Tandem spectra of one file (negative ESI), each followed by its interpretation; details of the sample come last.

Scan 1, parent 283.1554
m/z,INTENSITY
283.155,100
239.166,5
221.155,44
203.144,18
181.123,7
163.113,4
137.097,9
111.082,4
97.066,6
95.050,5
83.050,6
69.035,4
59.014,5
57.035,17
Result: Likely formula C15H24O5 ([M-H]-, ion C15H23O5-). Confidence 0.99. Energy setting: 27.5.
Chance of each structure for C15H24O5 [M-H]-: CC(C)C1CCC2(C)CC(O)C(C(=O)O)=CC(O)C12O (0.19) | none of these (0.81)
Assigned peaks: 57.035 C3H5O- | 59.014 C2H3O2- | 69.035 C4H5O- | 83.050 C5H7O- | 95.050 C6H7O- | 97.066 C6H9O- | 111.082 C7H11O- | 137.097 C9H13O- | 163.113 C11H15O- | 181.123 C11H17O2- | 203.144 C14H19O- | 221.155 C14H21O2- | 239.166 C14H23O3- | 283.155 C15H23O5- precursor

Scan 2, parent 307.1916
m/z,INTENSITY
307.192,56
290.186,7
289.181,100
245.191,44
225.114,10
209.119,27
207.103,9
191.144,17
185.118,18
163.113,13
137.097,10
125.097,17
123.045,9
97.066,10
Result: Ion formula C18H27O4-; adduct and structure open. Confidence 1.00. Energy setting: 27.5.
Assigned peaks: 97.066 C6H9O- | 123.045 C7H7O2- | 125.097 C8H13O- | 137.097 C9H13O- | 163.113 C11H15O- | 185.118 C10H17O3- | 191.144 C13H19O- | 207.103 C12H15O3- | 209.119 C12H17O3- | 225.114 C12H17O4- | 245.191 C17H25O- | 289.181 C18H25O3- | 307.192 C18H27O4- precursor

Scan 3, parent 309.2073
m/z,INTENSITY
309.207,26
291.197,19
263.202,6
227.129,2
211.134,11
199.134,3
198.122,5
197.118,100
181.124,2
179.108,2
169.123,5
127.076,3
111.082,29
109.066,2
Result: Ion formula C18H29O4-; adduct and structure open. Confidence 1.00. Energy setting: 27.5.
Assigned peaks: 111.082 C7H11O- | 169.123 C10H17O2- | 197.118 C11H17O3- | 211.134 C12H19O3- | 263.202 C17H27O2- | 291.197 C18H27O3- | 309.207 C18H29O4- precursor

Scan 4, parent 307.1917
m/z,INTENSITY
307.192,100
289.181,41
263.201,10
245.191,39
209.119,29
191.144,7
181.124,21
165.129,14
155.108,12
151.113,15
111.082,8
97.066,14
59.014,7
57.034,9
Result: Ion formula C18H27O4-; adduct and structure open. Confidence 1.00. Energy setting: 27.5.
Assigned peaks: 57.034 C3H5O- | 59.014 C2H3O2- | 97.066 C6H9O- | 111.082 C7H11O- | 151.113 C10H15O- | 155.108 C9H15O2- | 165.129 C11H17O- | 181.124 C11H17O2- | 191.144 C13H19O- | 209.119 C12H17O3- | 245.191 C17H25O- | 263.201 C17H27O2- | 289.181 C18H25O3- | 307.192 C18H27O4- precursor

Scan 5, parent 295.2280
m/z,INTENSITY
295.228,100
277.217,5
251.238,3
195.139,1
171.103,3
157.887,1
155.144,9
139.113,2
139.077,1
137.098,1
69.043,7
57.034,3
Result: Ion formula C18H31O3-; adduct and structure open. Likely class: Fatty Acyls. Confidence 1.00. Energy setting: 27.5.
Assigned peaks: 57.034 C3H5O- | 137.098 C9H13O- | 139.077 C8H11O2- | 139.113 C9H15O- | 155.144 C10H19O- | 171.103 C9H15O3- | 195.139 C12H19O2- | 295.228 C18H31O3- precursor

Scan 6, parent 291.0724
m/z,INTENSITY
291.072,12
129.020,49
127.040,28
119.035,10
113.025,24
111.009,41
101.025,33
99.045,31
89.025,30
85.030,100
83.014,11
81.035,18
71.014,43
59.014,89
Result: Likely formula C11H16O9 ([M-H]-, ion C11H15O9-). Confidence 1.00. Energy setting: 27.5.
Assigned peaks: 59.014 C2H3O2- | 71.014 C3H3O2- | 81.035 C5H5O- | 83.014 C4H3O2- | 85.030 C4H5O2- | 89.025 C3H5O3- | 99.045 C5H7O2- | 101.025 C4H5O3- | 111.009 C5H3O3- | 113.025 C5H5O3- | 119.035 C4H7O4- | 127.040 C6H7O3- | 129.020 C5H5O4- | 291.072 C11H15O9- precursor

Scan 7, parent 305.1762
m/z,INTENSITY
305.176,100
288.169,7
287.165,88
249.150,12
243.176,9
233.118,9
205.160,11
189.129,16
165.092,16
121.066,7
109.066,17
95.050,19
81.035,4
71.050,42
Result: Likely formula C18H26O4 ([M-H]-, ion C18H25O4-). Confidence 0.99. Energy setting: 27.5.
Chance of each structure for C18H26O4 [M-H]-: CCC(O)C=CC1C(=O)C=CC1CC=CCCCCC(=O)O (0.09) | CCC(=O)C=CC1=C(CCCCCCCC(=O)O)C(=O)CC1 (in silico) (0.05) | none of these (0.86)
Assigned peaks: 71.050 C4H7O- | 81.035 C5H5O- | 95.050 C6H7O- | 109.066 C7H9O- | 121.066 C8H9O- | 165.092 C10H13O2- | 189.129 C13H17O- | 205.160 C14H21O- | 233.118 C14H17O3- | 243.176 C17H23O- | 249.150 C15H21O3- | 287.165 C18H23O3- | 305.176 C18H25O4- precursor

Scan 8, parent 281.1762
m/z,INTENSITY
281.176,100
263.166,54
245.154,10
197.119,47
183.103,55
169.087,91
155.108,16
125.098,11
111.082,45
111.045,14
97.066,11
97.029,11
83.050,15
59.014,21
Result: Ion formula C16H25O4-; adduct and structure open. Confidence 0.99. Energy setting: 27.5.
Assigned peaks: 59.014 C2H3O2- | 83.050 C5H7O- | 97.029 C5H5O2- | 97.066 C6H9O- | 111.045 C6H7O2- | 111.082 C7H11O- | 125.098 C8H13O- | 155.108 C9H15O2- | 169.087 C9H13O3- | 183.103 C10H15O3- | 197.119 C11H17O3- | 263.166 C16H23O3- | 281.176 C16H25O4- precursor

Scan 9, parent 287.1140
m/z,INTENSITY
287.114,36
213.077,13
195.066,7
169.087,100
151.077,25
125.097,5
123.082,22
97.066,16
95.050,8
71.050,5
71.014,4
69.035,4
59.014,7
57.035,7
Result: Ion formula C13H19O7-; adduct and structure open. Confidence 1.00. Energy setting: 27.5.
Assigned peaks: 57.035 C3H5O- | 59.014 C2H3O2- | 71.050 C4H7O- | 95.050 C6H7O- | 97.066 C6H9O- | 123.082 C8H11O- | 125.097 C8H13O- | 151.077 C9H11O2- | 169.087 C9H13O3- | 195.066 C10H11O4- | 213.077 C10H13O5- | 287.114 C13H19O7- precursor

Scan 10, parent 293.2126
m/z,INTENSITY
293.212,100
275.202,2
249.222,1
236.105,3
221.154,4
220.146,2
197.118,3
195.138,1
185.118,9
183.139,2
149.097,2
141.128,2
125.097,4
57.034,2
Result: Ion formula C18H29O3-; adduct and structure open. Likely class: Fatty Acyls. Confidence 1.00. Energy setting: 27.5.
Assigned peaks: 57.034 C3H5O- | 125.097 C8H13O- | 141.128 C9H17O- | 149.097 C10H13O- | 183.139 C11H19O2- | 185.118 C10H17O3- | 197.118 C11H17O3- | 249.222 C17H29O- | 275.202 C18H27O2- | 293.212 C18H29O3- precursor

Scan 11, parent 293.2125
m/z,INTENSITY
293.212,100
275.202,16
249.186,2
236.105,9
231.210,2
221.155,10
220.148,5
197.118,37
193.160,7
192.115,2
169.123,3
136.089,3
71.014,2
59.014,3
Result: Ion formula C18H29O3-; adduct and structure open. Likely class: Fatty Acyls. Confidence 1.00. Energy setting: 27.5.
Assigned peaks: 59.014 C2H3O2- | 71.014 C3H3O2- | 169.123 C10H17O2- | 193.160 C13H21O- | 197.118 C11H17O3- | 220.148 C14H20O2-• | 221.155 C14H21O2- | 249.186 C16H25O2- | 275.202 C18H27O2- | 293.212 C18H29O3- precursor

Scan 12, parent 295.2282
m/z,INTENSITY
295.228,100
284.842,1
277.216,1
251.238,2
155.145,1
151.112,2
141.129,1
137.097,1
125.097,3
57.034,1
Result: Ion formula C18H31O3-; adduct and structure open. Likely class: Fatty Acyls. Confidence 1.00. Energy setting: 27.5.
Assigned peaks: 57.034 C3H5O- | 125.097 C8H13O- | 137.097 C9H13O- | 141.129 C9H17O- | 151.112 C10H15O- | 155.145 C10H19O- | 251.238 C17H31O- | 295.228 C18H31O3- precursor

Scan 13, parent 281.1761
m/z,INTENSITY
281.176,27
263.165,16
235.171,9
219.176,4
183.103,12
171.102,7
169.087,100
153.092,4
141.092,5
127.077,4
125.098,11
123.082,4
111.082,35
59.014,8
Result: Ion formula C16H25O4-; adduct and structure open. Confidence 1.00. Energy setting: 27.5.
Assigned peaks: 59.014 C2H3O2- | 111.082 C7H11O- | 125.098 C8H13O- | 127.077 C7H11O2- | 141.092 C8H13O2- | 153.092 C9H13O2- | 169.087 C9H13O3- | 171.102 C9H15O3- | 183.103 C10H15O3- | 235.171 C15H23O2- | 263.165 C16H23O3- | 281.176 C16H25O4- precursor

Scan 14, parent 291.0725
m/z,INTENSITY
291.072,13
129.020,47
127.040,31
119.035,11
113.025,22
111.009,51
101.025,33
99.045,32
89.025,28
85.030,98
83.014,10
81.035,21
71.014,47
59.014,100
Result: Likely formula C11H16O9 ([M-H]-, ion C11H15O9-). Confidence 1.00. Energy setting: 27.5.
Assigned peaks: 59.014 C2H3O2- | 71.014 C3H3O2- | 81.035 C5H5O- | 83.014 C4H3O2- | 85.030 C4H5O2- | 89.025 C3H5O3- | 99.045 C5H7O2- | 101.025 C4H5O3- | 111.009 C5H3O3- | 113.025 C5H5O3- | 119.035 C4H7O4- | 127.040 C6H7O3- | 129.020 C5H5O4- | 291.072 C11H15O9- precursor

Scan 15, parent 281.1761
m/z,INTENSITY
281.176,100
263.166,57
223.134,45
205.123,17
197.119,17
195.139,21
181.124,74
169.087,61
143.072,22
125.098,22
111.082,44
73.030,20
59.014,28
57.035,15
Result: Ion formula C16H25O4-; adduct and structure open. Confidence 1.00. Energy setting: 27.5.
Assigned peaks: 57.035 C3H5O- | 59.014 C2H3O2- | 73.030 C3H5O2- | 111.082 C7H11O- | 125.098 C8H13O- | 143.072 C7H11O3- | 169.087 C9H13O3- | 181.124 C11H17O2- | 195.139 C12H19O2- | 197.119 C11H17O3- | 205.123 C13H17O2- | 223.134 C13H19O3- | 263.166 C16H23O3- | 281.176 C16H25O4- precursor

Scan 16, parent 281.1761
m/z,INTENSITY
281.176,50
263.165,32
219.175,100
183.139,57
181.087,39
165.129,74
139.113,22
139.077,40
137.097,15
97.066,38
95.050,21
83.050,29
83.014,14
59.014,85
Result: Ion formula C16H25O4-; adduct and structure open. Confidence 1.00. Energy setting: 27.5.
Assigned peaks: 59.014 C2H3O2- | 83.014 C4H3O2- | 83.050 C5H7O- | 95.050 C6H7O- | 97.066 C6H9O- | 137.097 C9H13O- | 139.077 C8H11O2- | 139.113 C9H15O- | 165.129 C11H17O- | 181.087 C10H13O3- | 183.139 C11H19O2- | 219.175 C15H23O- | 263.165 C16H23O3- | 281.176 C16H25O4- precursor

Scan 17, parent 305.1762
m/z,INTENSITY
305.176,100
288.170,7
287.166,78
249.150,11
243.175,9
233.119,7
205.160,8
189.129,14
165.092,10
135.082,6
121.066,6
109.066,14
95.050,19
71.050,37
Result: Likely formula C18H26O4 ([M-H]-, ion C18H25O4-). Confidence 0.99. Energy setting: 27.5.
Chance of each structure for C18H26O4 [M-H]-: CCC(O)C=CC1C(=O)C=CC1CC=CCCCCC(=O)O (0.09) | CCC(=O)C=CC1=C(CCCCCCCC(=O)O)C(=O)CC1 (in silico) (0.05) | none of these (0.86)
Assigned peaks: 71.050 C4H7O- | 95.050 C6H7O- | 109.066 C7H9O- | 121.066 C8H9O- | 135.082 C9H11O- | 165.092 C10H13O2- | 189.129 C13H17O- | 205.160 C14H21O- | 233.119 C14H17O3- | 243.175 C17H23O- | 249.150 C15H21O3- | 287.166 C18H23O3- | 305.176 C18H25O4- precursor

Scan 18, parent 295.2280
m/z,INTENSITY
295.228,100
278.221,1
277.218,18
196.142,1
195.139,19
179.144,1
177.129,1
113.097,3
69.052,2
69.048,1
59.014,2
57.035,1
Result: Ion formula C18H31O3-; adduct and structure open. Likely class: Fatty Acyls. Confidence 1.00. Energy setting: 27.5.
Assigned peaks: 57.035 C3H5O- | 59.014 C2H3O2- | 113.097 C7H13O- | 179.144 C12H19O- | 195.139 C12H19O2- | 277.218 C18H29O2- | 295.228 C18H31O3- precursor

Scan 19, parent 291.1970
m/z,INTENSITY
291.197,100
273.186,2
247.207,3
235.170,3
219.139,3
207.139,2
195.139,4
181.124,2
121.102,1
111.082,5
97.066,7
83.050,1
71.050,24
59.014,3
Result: Ion formula C18H27O3-; adduct and structure open. Confidence 1.00. Energy setting: 27.5.
Assigned peaks: 59.014 C2H3O2- | 71.050 C4H7O- | 97.066 C6H9O- | 111.082 C7H11O- | 121.102 C9H13- | 181.124 C11H17O2- | 195.139 C12H19O2- | 207.139 C13H19O2- | 219.139 C14H19O2- | 247.207 C17H27O- | 273.186 C18H25O2- | 291.197 C18H27O3- precursor

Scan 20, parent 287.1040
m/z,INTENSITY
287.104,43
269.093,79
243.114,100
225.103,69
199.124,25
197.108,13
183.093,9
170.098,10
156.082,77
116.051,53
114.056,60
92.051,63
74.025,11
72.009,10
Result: Ion formula C15H15N2O4-; adduct and structure open. Confidence 0.99. Energy setting: 27.5.
Assigned peaks: 72.009 C2H2NO2- | 74.025 C2H4NO2- | 92.051 C6H6N- | 114.056 C5H8NO2- | 116.051 C8H6N- | 156.082 C11H10N- | 170.098 C12H12N- | 183.093 C12H11N2- | 197.108 C13H13N2- | 199.124 C13H15N2- | 225.103 C14H13N2O- | 243.114 C14H15N2O2- | 269.093 C15H13N2O3- | 287.104 C15H15N2O4- precursor

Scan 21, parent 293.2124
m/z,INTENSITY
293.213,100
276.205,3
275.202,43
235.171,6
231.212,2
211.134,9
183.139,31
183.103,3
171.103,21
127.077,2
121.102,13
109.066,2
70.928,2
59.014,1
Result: Ion formula C18H29O3-; adduct and structure open. Likely class: Fatty Acyls. Confidence 1.00. Energy setting: 27.5.
Assigned peaks: 109.066 C7H9O- | 121.102 C9H13- | 171.103 C9H15O3- | 183.103 C10H15O3- | 183.139 C11H19O2- | 211.134 C12H19O3- | 235.171 C15H23O2- | 275.202 C18H27O2- | 293.213 C18H29O3- precursor

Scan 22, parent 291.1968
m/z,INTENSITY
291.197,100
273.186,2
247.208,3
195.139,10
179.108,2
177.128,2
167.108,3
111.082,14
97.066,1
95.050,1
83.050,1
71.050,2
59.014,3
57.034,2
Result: Ion formula C18H27O3-; adduct and structure open. Likely class: Fatty Acyls. Confidence 1.00. Energy setting: 27.5.
Assigned peaks: 57.034 C3H5O- | 59.014 C2H3O2- | 71.050 C4H7O- | 83.050 C5H7O- | 95.050 C6H7O- | 97.066 C6H9O- | 111.082 C7H11O- | 167.108 C10H15O2- | 177.128 C12H17O- | 179.108 C11H15O2- | 195.139 C12H19O2- | 247.208 C17H27O- | 273.186 C18H25O2- | 291.197 C18H27O3- precursor

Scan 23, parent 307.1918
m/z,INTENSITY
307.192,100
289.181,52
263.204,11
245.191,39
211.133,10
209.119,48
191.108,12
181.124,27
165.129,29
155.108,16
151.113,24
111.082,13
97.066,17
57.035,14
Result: Ion formula C18H27O4-; adduct and structure open. Confidence 1.00. Energy setting: 27.5.
Assigned peaks: 57.035 C3H5O- | 97.066 C6H9O- | 111.082 C7H11O- | 151.113 C10H15O- | 155.108 C9H15O2- | 165.129 C11H17O- | 181.124 C11H17O2- | 191.108 C12H15O2- | 209.119 C12H17O3- | 245.191 C17H25O- | 289.181 C18H25O3- | 307.192 C18H27O4- precursor

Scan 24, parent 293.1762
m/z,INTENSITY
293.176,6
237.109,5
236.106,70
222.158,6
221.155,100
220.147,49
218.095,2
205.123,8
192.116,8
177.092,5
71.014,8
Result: Not annotated. Energy setting: 27.5.

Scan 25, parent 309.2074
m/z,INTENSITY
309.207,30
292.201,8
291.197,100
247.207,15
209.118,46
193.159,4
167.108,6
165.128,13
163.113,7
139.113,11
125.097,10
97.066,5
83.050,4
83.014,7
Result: Ion formula C18H29O4-; adduct and structure open. Likely class: Fatty Acyls. Confidence 1.00. Energy setting: 27.5.
Assigned peaks: 83.014 C4H3O2- | 83.050 C5H7O- | 97.066 C6H9O- | 125.097 C8H13O- | 139.113 C9H15O- | 163.113 C11H15O- | 165.128 C11H17O- | 167.108 C10H15O2- | 193.159 C13H21O- | 209.118 C12H17O3- | 247.207 C17H27O- | 291.197 C18H27O3- | 309.207 C18H29O4- precursor

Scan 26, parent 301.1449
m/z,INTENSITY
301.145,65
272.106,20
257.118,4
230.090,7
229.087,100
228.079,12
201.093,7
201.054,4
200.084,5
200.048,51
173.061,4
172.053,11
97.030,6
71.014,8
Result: Likely formula C18H22O4 ([M-H]-, ion C18H21O4-). Confidence 0.99. Energy setting: 27.5.
Assigned peaks: 71.014 C3H3O2- | 97.030 C5H5O2- | 172.053 C11H8O2-• | 173.061 C11H9O2- | 200.048 C12H8O3-• | 201.093 C13H13O2- | 228.079 C14H12O3-• | 229.087 C14H13O3- | 257.118 C16H17O3- | 272.106 C16H16O4-• | 301.145 C18H21O4- precursor

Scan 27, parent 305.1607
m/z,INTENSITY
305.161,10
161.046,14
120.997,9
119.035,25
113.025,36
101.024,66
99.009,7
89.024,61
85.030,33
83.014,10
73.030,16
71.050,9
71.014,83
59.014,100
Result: Ion formula C14H25O7-; adduct and structure open. Confidence 1.00. Energy setting: 27.5.
Assigned peaks: 59.014 C2H3O2- | 71.014 C3H3O2- | 71.050 C4H7O- | 73.030 C3H5O2- | 83.014 C4H3O2- | 85.030 C4H5O2- | 89.024 C3H5O3- | 99.009 C4H3O3- | 101.024 C4H5O3- | 113.025 C5H5O3- | 119.035 C4H7O4- | 161.046 C6H9O5- | 305.161 C14H25O7- precursor

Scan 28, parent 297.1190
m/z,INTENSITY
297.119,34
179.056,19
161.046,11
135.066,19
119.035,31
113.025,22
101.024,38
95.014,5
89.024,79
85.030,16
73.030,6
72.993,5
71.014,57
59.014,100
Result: Ion formula C11H21O9-; adduct and structure open. Confidence 1.00. Energy setting: 27.5.
Assigned peaks: 59.014 C2H3O2- | 71.014 C3H3O2- | 72.993 C2HO3- | 73.030 C3H5O2- | 85.030 C4H5O2- | 89.024 C3H5O3- | 95.014 C5H3O2- | 101.024 C4H5O3- | 113.025 C5H5O3- | 119.035 C4H7O4- | 135.066 C5H11O4- | 161.046 C6H9O5- | 179.056 C6H11O6- | 297.119 C11H21O9- precursor

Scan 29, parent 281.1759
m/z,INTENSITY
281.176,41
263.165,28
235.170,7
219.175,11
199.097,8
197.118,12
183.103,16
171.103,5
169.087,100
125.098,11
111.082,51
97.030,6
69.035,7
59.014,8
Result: Ion formula C16H25O4-; adduct and structure open. Confidence 1.00. Energy setting: 27.5.
Assigned peaks: 59.014 C2H3O2- | 69.035 C4H5O- | 97.030 C5H5O2- | 111.082 C7H11O- | 125.098 C8H13O- | 169.087 C9H13O3- | 171.103 C9H15O3- | 183.103 C10H15O3- | 197.118 C11H17O3- | 219.175 C15H23O- | 235.170 C15H23O2- | 263.165 C16H23O3- | 281.176 C16H25O4- precursor

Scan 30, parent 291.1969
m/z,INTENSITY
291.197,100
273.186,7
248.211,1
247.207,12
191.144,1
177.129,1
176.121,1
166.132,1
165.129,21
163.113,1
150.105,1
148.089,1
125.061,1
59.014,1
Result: Ion formula C18H27O3-; adduct and structure open. Likely class: Fatty Acyls. Confidence 1.00. Energy setting: 27.5.
Assigned peaks: 59.014 C2H3O2- | 163.113 C11H15O- | 165.129 C11H17O- | 177.129 C12H17O- | 191.144 C13H19O- | 247.207 C17H27O- | 273.186 C18H25O2- | 291.197 C18H27O3- precursor

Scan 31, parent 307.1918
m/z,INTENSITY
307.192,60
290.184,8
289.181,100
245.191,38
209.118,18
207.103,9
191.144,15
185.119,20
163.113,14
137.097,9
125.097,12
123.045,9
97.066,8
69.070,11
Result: Ion formula C18H27O4-; adduct and structure open. Confidence 1.00. Energy setting: 27.5.
Assigned peaks: 97.066 C6H9O- | 123.045 C7H7O2- | 125.097 C8H13O- | 137.097 C9H13O- | 163.113 C11H15O- | 185.119 C10H17O3- | 191.144 C13H19O- | 207.103 C12H15O3- | 209.118 C12H17O3- | 245.191 C17H25O- | 289.181 C18H25O3- | 307.192 C18H27O4- precursor

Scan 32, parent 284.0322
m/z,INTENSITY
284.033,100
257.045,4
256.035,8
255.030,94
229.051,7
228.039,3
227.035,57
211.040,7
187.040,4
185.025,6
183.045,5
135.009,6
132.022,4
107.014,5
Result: Unassigned. Energy setting: 27.5.

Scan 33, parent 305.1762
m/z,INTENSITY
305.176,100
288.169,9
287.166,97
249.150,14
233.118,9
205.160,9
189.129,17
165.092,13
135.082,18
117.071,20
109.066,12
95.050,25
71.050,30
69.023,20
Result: Likely formula C18H26O4 ([M-H]-, ion C18H25O4-). Confidence 0.96. Energy setting: 27.5.
Chance of each structure for C18H26O4 [M-H]-: CCC(O)C=CC1C(=O)C=CC1CC=CCCCCC(=O)O (0.09) | CCC(=O)C=CC1=C(CCCCCCCC(=O)O)C(=O)CC1 (in silico) (0.05) | none of these (0.86)
Assigned peaks: 71.050 C4H7O- | 95.050 C6H7O- | 109.066 C7H9O- | 117.071 C9H9- | 135.082 C9H11O- | 165.092 C10H13O2- | 189.129 C13H17O- | 205.160 C14H21O- | 233.118 C14H17O3- | 249.150 C15H21O3- | 287.166 C18H23O3- | 305.176 C18H25O4- precursor

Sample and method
Source given for the study: Lygodium japonicum
Mass spectrometer: Q Exactive
Title: Reference metabolome of Lygodium japonicum, several tissues, redundant spectra removed
